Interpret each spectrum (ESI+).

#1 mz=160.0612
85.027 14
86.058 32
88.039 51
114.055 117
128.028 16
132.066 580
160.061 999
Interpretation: Ion formula C6H10NO4+; adduct and structure open. May be an in-source fragment. Confidence 0.96. Retention 0.3 min.

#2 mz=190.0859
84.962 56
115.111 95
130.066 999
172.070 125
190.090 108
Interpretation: Ion C11H12NO2+, likely [M+H]+ of C11H11NO2; structure open. Confidence 0.98. Retention 3.1 min.
Candidates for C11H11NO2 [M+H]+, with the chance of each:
  Indole-3-propionic acid, O=C(O)CCc1c[nH]c2ccccc12 (34%)
  other (66%)

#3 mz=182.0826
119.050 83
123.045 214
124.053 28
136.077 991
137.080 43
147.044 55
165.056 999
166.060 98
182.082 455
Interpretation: Losses: H3N (ammonia) to 165.056, CH2O2 (formic acid (or H2O + CO)) to 136.077. Characteristic ions: 136.077 tyrosine immonium. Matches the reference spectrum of Tyrosine. Formula C9H11NO3, ion [M+H]+, structure NC(Cc1ccc(O)cc1)C(=O)O. Belongs to Organic acids and derivatives / Carboxylic acids and derivatives. Retention 0.4 min.

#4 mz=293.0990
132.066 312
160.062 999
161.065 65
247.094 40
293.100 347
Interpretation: The precursor loses CH2O2 (formic acid (or H2O + CO)) to 247.094. Neutral formula C10H16N2O8 ([M+H]+); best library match EDTA, SMILES O=C(O)CN(CCN(CC(=O)O)CC(=O)O)CC(=O)O. Stereochemistry is not determined. (Carboxylic acids and derivatives). Retention 0.3 min.

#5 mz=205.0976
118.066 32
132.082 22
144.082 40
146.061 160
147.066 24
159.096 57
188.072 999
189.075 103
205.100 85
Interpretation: The precursor loses H3N (ammonia) to 188.072. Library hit: Tryptophan; C11H12N2O2; [M+H]+; NC(Cc1c[nH]c2ccccc12)C(=O)O. Alternative with the same formula: O=C(O)CNCc1c[nH]c2ccccc12. Class: Organoheterocyclic compounds / Indoles and derivatives. Retention 1.3 min.

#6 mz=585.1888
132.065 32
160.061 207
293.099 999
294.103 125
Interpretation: Ion formula C20H33N4O16+; adduct and structure open. Likely class: Carboxylic acids and derivatives. Confidence 0.98. Retention 0.3 min.

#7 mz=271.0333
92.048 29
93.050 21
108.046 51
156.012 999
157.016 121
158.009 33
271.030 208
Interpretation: Peaks explained: 158.009 C6H8NS2+, 156.012 C6H6NO2S+, 108.046 C6H6NO+, 92.048 C6H6N+. [M+H]+ of sulfamethizole (C9H10N4O2S2); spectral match. Cc1nnc(NS(=O)(=O)c2ccc(N)cc2)s1. Class: Benzene and substituted derivatives. Retention 2.4 min.

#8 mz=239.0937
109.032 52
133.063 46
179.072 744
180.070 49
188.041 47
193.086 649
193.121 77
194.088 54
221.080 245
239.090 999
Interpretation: Peaks explained: 221.080 C12H13O4+, 193.086 C11H13O3+, 179.072 C10H11O3+. Ion C12H15O5+, likely [M+H]+ of C12H14O5; structure open. Confidence 0.95. Retention 2.7 min.
Candidates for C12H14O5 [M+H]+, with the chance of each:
  3-carboxy-4-methyl-5-propylene-2-furanpropanoic acid, CC=Cc1oc(CCC(=O)O)c(C(=O)O)c1C (21%)
  3,4-dimethyl-5-carboxyethyl-2-furanacrylic acid, Cc1c(C=CC(=O)O)oc(CCC(=O)O)c1C (4%)
  other (75%)

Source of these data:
Organism: Homo sapiens
Instrument: maXis
Preparation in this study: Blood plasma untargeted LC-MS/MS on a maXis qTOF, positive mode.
Time: 005 min after dosing
Method: LC-MS/MS positive mode maXis
Treatment: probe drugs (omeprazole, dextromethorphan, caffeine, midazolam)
Clinical group: after antibiotics
Material: blood plasma
Title: INN - Drug Metabolism Blood
